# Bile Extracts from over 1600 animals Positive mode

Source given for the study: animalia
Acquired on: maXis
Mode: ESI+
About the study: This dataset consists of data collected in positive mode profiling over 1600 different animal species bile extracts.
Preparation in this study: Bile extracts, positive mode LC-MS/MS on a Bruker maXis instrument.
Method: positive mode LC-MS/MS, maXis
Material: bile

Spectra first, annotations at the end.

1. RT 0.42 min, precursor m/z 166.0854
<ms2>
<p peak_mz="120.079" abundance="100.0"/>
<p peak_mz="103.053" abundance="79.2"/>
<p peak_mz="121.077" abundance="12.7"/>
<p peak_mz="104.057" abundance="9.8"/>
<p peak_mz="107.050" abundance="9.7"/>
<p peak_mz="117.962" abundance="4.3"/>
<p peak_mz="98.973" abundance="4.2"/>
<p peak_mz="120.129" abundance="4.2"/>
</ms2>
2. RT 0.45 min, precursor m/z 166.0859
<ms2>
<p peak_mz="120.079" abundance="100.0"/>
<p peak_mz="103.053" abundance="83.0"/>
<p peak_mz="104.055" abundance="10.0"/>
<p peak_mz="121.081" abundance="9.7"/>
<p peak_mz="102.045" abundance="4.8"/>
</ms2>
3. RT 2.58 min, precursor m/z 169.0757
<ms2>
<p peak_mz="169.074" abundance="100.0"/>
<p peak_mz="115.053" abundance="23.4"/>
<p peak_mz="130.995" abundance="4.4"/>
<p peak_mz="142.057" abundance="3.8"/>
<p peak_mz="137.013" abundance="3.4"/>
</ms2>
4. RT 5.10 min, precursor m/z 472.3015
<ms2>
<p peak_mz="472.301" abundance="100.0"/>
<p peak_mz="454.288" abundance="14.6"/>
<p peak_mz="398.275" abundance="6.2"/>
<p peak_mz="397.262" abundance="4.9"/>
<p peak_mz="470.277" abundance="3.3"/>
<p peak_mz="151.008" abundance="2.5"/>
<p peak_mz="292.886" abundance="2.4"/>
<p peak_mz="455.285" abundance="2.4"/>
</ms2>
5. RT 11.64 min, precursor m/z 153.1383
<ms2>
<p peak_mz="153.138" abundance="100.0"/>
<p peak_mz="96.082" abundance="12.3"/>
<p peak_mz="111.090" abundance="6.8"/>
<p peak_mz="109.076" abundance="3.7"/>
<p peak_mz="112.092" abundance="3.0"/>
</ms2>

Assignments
1 (166.0854): Phenylalanine, NC(Cc1ccccc1)C(=O)O; C9H11NO2, [M+H]+. No standard was run. Class: Carboxylic acids and derivatives.
Candidates for C9H11NO2 [M+H]+, with the chance of each: Phenylalanine, NC(Cc1ccccc1)C(=O)O: 91%; other: 9%
2 (166.0859): Phenylalanine, NC(Cc1ccccc1)C(=O)O; C9H11NO2, [M+H]+. No standard was run. Class: Carboxylic acids and derivatives. (p = 0.92).
Candidates for C9H11NO2 [M+H]+, with the chance of each: Phenylalanine, NC(Cc1ccccc1)C(=O)O: 92%; other: 8%
3 (169.0757): Likely formula C11H8N2 ([M+H]+, ion C11H9N2+). (p = 0.92).
Candidates for C11H8N2 [M+H]+, with the chance of each: Norharman, c1ccc2c(c1)[nH]c1cnccc12: 44%; Carboline, c1ccc2c(c1)[nH]c1ncccc12: 6%; other: 50%
4 (472.3015): [M+Na]+ of C26H43NO5: glycodeoxycholic acid, CC(CCC(=O)NCC(=O)O)C1CCC2C3CCC4CC(O)CCC4(C)C3CC(O)C12C, or an isomer much like it. Class: Steroids and steroid derivatives.
Candidates for C26H43NO5 [M+Na]+, with the chance of each: glycodeoxycholic acid, CC(CCC(=O)NCC(=O)O)C1CCC2C3CCC4CC(O)CCC4(C)C3CC(O)C12C: 33%; Glycoursodeoxycholic acid, CC(CCC(=O)NCC(=O)O)C1CCC2C3C(O)CC4CC(O)CCC4(C)C3CCC12C: 4%; Glycohyodeoxycholic acid, CC(CCC(=O)NCC(=O)O)C1CCC2C3CC(O)C4CC(O)CCC4(C)C3CCC12C: 4%; other: 59%
5 (153.1383): Ion formula C9H17N2+; adduct and structure open. (p = 1.00)
